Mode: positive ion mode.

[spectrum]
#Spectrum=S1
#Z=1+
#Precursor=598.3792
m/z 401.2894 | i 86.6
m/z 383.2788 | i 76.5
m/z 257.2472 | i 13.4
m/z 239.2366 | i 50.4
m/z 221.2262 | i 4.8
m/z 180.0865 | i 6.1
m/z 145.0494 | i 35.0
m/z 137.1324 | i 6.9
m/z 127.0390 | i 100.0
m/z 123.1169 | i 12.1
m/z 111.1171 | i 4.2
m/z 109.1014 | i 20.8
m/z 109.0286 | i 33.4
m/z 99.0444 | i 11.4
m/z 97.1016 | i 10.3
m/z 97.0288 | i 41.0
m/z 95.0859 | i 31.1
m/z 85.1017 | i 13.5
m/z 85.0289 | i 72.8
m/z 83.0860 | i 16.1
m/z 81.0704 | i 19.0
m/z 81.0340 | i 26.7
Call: Likely formula C28H52O12 ([M+NH4]+, ion C28H56NO12+). (p = 0.96). It comes off at 10.2 min.

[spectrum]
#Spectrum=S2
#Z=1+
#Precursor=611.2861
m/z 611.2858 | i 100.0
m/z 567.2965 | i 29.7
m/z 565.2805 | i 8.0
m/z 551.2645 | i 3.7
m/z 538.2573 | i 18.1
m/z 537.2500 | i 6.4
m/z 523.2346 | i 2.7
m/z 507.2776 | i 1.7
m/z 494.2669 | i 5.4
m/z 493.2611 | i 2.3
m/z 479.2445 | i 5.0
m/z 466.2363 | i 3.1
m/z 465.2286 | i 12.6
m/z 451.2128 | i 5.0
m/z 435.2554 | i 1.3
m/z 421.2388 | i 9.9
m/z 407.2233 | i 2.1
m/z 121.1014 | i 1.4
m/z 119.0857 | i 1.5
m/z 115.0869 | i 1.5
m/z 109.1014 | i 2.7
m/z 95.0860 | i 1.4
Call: Likely formula C35H38N4O6 ([M+H]+, ion C35H39N4O6+). Class: Tetrapyrroles and derivatives. (p = 0.96). It comes off at 10.4 min.
Structure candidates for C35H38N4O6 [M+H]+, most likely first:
  CCC1=C(C)C2=NC1=CC1=NC(=C(CC(=O)OC)C3=NC(=CC4=NC(=C2)C(CC)=C4C)C(C)C3CCC(=O)O)C(C(=O)O)=C1C (in silico) (6%)
  CCC1c2cc3[nH]c4c(c3C)C(=O)C(C(=O)O)c4c3nc(cc4[nH]c(cc(n2)C1C)c(C(C)=O)c4C)C(C)C3CCC(=O)OC (6%)
  something else (88%)

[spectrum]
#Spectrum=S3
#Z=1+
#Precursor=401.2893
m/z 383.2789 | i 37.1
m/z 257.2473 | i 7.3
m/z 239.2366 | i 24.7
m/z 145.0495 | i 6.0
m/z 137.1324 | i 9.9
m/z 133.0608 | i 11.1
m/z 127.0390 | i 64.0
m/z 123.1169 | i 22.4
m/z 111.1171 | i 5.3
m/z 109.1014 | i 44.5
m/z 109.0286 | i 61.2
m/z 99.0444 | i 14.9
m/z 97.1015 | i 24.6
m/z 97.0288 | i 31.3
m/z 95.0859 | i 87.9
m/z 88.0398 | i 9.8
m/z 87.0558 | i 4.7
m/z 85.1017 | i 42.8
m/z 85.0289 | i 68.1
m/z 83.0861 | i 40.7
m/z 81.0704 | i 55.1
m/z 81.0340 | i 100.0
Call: The ion is C22H41O6+. (p = 1.00) Co-elutes with S1, which gives this ion as a fragment: possibly formed in the source. It comes off at 10.2 min.

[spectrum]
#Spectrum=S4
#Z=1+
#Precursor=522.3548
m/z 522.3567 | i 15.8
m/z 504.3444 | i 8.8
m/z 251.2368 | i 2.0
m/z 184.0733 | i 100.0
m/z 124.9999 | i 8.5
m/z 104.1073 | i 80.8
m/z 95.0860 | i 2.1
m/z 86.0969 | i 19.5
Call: Fragments are those of a lysophosphatidylcholine. Mass fits LPC 18:1, C26H52NO7P, as [M+H]+. It comes off at 10.4 min.

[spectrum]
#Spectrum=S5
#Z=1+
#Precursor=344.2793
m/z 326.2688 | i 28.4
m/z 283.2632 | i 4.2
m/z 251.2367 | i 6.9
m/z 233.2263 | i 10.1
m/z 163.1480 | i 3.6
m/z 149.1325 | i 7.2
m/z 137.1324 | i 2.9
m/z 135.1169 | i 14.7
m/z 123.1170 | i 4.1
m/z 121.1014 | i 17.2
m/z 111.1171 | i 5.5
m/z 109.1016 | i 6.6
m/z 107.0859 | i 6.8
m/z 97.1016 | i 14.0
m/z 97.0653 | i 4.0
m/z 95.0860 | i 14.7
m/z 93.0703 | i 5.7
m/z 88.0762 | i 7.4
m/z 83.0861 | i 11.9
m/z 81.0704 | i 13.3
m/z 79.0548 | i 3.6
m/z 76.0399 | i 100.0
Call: The ion is C19H38NO4+. Class: Carboxylic acids and derivatives. (p = 1.00). It comes off at 10.5 min.

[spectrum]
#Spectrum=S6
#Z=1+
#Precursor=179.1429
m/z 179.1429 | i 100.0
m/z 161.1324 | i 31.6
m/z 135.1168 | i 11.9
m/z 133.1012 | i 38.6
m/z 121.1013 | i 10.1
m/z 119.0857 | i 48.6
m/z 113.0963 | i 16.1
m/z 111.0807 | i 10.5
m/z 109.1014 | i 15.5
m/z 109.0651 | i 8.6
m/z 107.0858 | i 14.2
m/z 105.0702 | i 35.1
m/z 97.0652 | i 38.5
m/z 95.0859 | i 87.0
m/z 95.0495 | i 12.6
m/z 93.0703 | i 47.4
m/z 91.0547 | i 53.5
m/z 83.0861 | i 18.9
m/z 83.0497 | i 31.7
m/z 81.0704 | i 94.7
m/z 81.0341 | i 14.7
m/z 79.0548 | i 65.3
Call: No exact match. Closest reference: Perillaldehyde, C=C(C)C1CC=C(C=O)CC1 ([M+H]+ 151.1117), shifted by +28.0313 (+C2H4). Formula C12H18O, [M+H]+. The link is tentative. It comes off at 10.3 min.

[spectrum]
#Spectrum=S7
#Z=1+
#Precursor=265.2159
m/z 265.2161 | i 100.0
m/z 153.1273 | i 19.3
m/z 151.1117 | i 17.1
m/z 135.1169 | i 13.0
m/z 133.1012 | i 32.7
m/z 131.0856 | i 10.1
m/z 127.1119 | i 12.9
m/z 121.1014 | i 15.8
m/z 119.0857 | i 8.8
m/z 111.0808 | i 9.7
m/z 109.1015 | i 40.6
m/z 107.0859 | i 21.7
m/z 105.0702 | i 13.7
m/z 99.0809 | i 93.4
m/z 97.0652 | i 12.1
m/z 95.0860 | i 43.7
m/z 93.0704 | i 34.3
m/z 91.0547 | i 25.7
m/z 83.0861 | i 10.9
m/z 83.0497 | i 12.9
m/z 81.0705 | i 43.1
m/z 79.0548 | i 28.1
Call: The ion is C17H29O2+. (p = 1.00). It comes off at 10.5 min.

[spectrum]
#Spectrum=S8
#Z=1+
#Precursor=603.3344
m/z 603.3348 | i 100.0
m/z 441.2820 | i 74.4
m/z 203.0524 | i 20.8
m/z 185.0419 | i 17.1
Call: Likely formula C28H52O12 ([M+Na]+, ion C28H52NaO12+). (p = 0.98). It comes off at 10.2 min.

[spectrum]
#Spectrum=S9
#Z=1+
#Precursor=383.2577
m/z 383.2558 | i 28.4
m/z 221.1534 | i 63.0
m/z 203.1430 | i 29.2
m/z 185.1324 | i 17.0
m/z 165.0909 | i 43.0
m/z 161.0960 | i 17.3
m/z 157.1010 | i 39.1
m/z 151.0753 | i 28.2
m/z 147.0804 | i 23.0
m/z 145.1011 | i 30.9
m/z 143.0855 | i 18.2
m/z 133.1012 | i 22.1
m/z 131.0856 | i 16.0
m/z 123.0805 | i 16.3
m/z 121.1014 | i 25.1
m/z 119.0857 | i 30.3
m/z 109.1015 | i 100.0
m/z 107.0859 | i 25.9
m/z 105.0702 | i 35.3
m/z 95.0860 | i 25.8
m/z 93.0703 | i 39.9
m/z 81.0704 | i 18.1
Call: The ion is C25H35O3+. (p = 1.00). It comes off at 10.5 min.

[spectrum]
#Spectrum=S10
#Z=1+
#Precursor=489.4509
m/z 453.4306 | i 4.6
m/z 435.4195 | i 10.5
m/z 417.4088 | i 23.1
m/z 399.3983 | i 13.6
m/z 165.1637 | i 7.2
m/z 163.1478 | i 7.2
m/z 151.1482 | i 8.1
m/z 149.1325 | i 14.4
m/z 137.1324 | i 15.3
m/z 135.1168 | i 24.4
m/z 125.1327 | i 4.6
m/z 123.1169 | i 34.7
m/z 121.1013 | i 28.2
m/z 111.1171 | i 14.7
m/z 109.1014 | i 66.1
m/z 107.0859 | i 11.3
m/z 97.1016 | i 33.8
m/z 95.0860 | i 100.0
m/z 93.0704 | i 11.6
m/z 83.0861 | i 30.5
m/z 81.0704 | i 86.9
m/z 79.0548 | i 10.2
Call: Likely formula C29H60O5 ([M+H]+, ion C29H61O5+). Class: Fatty Acyls. (p = 0.98). It comes off at 10.4 min.

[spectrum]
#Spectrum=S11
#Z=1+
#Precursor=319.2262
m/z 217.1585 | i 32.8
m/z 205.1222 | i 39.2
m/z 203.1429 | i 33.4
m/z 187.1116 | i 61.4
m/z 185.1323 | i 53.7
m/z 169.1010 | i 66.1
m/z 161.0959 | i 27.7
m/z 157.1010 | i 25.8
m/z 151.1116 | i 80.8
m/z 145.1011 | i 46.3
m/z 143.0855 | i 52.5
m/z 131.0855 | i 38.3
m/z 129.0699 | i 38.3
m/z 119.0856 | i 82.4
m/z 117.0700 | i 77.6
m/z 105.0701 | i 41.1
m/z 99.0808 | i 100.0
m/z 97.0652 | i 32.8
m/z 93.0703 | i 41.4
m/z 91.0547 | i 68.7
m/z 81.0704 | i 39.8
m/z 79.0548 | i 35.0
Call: The ion is C20H31O3+. (p = 1.00). It comes off at 10.3 min.

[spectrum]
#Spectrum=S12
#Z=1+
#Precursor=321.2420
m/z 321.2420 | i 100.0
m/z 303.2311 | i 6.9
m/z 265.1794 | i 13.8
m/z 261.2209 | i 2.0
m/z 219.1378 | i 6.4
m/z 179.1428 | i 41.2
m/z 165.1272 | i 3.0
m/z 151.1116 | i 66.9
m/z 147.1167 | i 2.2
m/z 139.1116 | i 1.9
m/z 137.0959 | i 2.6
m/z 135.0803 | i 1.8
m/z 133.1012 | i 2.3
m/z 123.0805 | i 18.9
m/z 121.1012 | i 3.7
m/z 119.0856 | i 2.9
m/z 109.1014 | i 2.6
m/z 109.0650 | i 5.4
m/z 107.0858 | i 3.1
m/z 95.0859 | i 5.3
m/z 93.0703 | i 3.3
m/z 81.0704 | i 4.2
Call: The ion is C20H33O3+. (p = 1.00). It comes off at 10.2 min.

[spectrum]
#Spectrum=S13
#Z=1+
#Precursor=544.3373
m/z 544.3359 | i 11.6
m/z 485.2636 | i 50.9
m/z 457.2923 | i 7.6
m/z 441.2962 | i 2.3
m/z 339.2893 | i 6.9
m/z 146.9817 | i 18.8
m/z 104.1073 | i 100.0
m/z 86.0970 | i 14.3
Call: C26H52NO7P, seen as [M+Na]+: LPC 18:1. Class: lysophosphatidylcholine. It comes off at 10.3 min.

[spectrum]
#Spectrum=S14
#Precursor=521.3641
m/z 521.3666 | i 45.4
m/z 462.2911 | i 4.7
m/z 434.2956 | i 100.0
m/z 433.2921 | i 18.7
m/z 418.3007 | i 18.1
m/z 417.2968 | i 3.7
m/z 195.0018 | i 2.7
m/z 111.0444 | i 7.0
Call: No annotation. It comes off at 10.3 min.

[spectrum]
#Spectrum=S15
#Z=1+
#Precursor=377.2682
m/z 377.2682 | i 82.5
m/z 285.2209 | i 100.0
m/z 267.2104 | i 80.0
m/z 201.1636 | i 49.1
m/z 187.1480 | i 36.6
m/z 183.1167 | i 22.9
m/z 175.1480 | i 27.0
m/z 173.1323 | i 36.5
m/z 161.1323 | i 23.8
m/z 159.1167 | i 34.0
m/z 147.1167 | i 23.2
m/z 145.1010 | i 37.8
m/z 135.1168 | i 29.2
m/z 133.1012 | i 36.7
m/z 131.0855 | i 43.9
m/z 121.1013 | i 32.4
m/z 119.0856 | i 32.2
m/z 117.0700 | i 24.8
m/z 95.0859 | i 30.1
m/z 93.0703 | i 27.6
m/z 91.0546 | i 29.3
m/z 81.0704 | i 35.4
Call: The ion is C23H37O4+. (p = 1.00). It comes off at 10.6 min.

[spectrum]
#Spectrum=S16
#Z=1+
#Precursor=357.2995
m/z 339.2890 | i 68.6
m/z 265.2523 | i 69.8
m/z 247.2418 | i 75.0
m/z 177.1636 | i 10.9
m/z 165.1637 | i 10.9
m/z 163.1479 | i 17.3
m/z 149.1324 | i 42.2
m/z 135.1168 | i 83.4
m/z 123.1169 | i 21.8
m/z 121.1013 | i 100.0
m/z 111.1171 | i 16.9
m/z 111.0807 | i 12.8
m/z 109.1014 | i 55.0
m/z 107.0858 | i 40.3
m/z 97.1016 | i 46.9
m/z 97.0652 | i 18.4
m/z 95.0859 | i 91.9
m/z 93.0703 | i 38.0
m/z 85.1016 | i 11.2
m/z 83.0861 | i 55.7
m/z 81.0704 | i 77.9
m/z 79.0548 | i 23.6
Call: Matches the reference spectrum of MG 18:1: C21H40O4, ion [M+H]+. (monoacylglycerol). It comes off at 10.6 min.

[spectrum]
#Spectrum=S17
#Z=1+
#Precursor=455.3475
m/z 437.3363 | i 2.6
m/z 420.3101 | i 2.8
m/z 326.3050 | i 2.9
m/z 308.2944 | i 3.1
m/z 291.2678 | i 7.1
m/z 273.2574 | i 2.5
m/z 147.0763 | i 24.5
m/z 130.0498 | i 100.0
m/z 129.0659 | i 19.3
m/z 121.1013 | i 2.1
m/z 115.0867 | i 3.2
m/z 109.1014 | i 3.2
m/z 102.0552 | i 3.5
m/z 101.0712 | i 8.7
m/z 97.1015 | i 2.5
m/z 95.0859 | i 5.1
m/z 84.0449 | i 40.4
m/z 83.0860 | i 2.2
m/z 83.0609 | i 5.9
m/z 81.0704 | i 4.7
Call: Likely formula C25H46N2O5 ([M+H]+, ion C25H47N2O5+). Class: Carboxylic acids and derivatives. (p = 0.92). It comes off at 10.6 min.

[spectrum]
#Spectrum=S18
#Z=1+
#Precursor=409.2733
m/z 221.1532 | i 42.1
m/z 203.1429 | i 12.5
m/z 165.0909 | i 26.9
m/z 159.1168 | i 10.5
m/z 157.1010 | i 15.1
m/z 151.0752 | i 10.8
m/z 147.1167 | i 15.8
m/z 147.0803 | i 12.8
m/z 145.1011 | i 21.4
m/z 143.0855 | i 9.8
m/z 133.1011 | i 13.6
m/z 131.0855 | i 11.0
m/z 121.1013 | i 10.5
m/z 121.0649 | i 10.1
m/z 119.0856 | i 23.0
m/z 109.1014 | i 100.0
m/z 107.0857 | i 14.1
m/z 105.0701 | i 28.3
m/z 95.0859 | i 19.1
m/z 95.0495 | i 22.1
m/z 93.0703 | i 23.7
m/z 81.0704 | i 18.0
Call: The ion is C27H37O3+. Class: Prenol lipids. (p = 0.99). It comes off at 10.6 min.

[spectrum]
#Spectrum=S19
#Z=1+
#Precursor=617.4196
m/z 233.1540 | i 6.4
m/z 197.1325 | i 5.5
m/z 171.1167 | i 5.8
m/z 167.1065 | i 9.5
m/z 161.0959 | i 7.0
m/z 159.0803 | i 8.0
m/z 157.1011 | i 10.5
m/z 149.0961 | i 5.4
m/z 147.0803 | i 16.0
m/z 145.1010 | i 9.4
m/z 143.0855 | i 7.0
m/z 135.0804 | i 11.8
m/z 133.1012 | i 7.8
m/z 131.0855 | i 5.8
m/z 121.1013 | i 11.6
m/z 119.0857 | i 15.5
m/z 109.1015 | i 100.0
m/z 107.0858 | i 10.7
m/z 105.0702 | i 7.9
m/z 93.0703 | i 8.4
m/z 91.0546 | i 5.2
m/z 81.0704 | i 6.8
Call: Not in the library, but it fragments like Fucoxanthin (CC(=O)OC1CC(C)(C)C(=C=CC(C)=CC=CC(C)=CC=CC=C(C)C=CC=C(C)C(=O)CC23OC2(C)CC(O)CC3(C)C)C(C)(O)C1) offset by -42.0106 = -C2H2O. That gives C40H56O5 ([M+H]+). Most simply an acetyl group removed, position undetermined. The link is tentative. It comes off at 10.5 min.

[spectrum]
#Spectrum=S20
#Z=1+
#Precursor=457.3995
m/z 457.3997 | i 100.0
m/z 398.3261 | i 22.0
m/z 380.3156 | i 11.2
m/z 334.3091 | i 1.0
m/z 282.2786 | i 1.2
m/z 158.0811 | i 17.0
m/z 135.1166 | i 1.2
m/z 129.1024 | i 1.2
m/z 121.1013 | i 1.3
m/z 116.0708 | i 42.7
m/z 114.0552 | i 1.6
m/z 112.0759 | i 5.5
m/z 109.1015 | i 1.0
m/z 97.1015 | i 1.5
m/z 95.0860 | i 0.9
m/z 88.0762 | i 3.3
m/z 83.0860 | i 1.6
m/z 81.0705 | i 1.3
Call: The ion is C26H53N2O4+. (p = 0.99). It comes off at 10.2 min.

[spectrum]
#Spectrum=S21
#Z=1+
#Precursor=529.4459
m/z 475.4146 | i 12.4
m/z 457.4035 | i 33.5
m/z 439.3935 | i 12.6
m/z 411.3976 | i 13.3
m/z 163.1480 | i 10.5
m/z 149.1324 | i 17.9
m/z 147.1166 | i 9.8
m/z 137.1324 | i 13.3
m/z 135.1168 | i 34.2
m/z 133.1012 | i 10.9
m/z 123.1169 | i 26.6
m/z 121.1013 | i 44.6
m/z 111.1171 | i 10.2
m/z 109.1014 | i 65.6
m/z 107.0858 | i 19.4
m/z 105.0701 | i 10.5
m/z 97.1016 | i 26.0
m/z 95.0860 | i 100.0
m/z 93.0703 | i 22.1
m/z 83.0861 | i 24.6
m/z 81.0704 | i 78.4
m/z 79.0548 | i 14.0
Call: Formula only (level 4): C31H60O6, [M+H]+. It comes off at 10.6 min.

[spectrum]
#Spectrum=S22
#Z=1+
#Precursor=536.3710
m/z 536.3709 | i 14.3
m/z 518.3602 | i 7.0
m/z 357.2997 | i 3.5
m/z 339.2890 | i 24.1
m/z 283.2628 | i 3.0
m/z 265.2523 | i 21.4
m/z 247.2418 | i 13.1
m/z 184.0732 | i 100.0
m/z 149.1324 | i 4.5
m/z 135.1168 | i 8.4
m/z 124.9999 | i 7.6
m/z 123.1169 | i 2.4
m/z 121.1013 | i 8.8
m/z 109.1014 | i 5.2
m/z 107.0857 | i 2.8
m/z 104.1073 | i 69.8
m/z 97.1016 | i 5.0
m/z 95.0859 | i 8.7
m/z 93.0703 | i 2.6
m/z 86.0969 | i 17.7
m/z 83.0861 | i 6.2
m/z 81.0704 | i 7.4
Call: LPC 19:1, C27H54NO7P, [M+H]+; lysophosphatidylcholine by its class-specific fragments. It comes off at 10.6 min.

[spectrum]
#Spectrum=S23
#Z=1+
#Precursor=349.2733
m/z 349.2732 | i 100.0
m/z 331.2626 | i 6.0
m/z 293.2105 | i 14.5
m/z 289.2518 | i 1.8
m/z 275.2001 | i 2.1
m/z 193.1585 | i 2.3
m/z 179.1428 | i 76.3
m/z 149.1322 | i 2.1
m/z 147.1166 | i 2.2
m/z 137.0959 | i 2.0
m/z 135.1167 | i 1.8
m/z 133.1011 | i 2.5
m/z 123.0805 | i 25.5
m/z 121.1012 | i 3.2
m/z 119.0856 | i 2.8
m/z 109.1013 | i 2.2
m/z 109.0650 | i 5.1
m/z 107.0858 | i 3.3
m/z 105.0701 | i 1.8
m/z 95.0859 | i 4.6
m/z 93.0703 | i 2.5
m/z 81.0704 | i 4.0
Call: The ion is C22H37O3+. (p = 1.00). It comes off at 10.6 min.

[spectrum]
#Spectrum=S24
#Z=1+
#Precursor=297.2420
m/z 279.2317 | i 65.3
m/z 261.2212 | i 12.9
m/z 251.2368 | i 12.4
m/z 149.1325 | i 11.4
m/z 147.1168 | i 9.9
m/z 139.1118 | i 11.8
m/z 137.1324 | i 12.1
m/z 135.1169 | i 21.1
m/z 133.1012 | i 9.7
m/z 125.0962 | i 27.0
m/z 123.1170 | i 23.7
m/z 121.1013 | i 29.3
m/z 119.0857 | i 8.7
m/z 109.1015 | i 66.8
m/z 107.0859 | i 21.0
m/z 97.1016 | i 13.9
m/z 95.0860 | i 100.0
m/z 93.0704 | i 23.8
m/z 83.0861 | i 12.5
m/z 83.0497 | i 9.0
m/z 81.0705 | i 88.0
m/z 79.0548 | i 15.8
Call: The ion is C18H33O3+. (p = 1.00). It comes off at 10.5 min.

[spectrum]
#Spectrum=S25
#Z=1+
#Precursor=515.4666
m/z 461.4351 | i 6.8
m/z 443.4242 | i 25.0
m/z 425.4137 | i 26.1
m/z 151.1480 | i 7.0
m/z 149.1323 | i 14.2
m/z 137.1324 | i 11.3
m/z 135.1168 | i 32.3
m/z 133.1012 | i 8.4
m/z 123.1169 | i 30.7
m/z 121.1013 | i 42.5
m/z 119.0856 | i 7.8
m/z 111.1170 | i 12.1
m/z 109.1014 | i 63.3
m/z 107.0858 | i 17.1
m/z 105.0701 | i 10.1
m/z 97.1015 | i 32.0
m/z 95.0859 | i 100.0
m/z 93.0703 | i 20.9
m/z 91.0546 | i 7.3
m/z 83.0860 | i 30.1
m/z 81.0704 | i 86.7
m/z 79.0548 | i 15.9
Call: Likely formula C31H62O5 ([M+H]+, ion C31H63O5+). (p = 0.98). It comes off at 10.6 min.
Structure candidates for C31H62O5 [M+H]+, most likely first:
  2-[2,2,3,3-tetrakis(2-hydroxyethyl)cyclohenicosyl]ethanol, OCCC1CCCCCCCCCCCCCCCCCCC(CCO)(CCO)C1(CCO)CCO (15%)
  [2,2,3,3-tetrakis(hydroxymethyl)cyclohexacosyl]methanol, OCC1CCCCCCCCCCCCCCCCCCCCCCCC(CO)(CO)C1(CO)CO (6%)
  something else (79%)

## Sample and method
Source given for the study: environmental samples
MS platform: Q Exactive
Preparation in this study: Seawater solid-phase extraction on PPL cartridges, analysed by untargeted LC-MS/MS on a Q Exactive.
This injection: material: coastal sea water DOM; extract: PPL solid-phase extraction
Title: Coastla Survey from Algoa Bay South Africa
